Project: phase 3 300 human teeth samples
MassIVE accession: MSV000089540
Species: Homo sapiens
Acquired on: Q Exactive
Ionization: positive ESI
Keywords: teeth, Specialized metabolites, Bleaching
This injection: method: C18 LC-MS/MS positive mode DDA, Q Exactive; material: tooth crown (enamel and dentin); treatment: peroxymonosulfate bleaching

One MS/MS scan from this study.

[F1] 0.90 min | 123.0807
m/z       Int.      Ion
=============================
123.0808  1000
105.0701  30        C8H9+ loss of H2O
95.0858   38        C7H11+ loss of CO
95.0602   20
86.8866   11
81.0700   12        C6H9+ loss of C2H2O
81.0448   11
79.0545   20        C6H7+ loss of C2H4O
79.0177   11        C5H3O+ loss of C3H8
67.0546   32        C5H7+ loss of C3H4O
Annotation?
Ion formula C8H11O+; adduct and structure open.
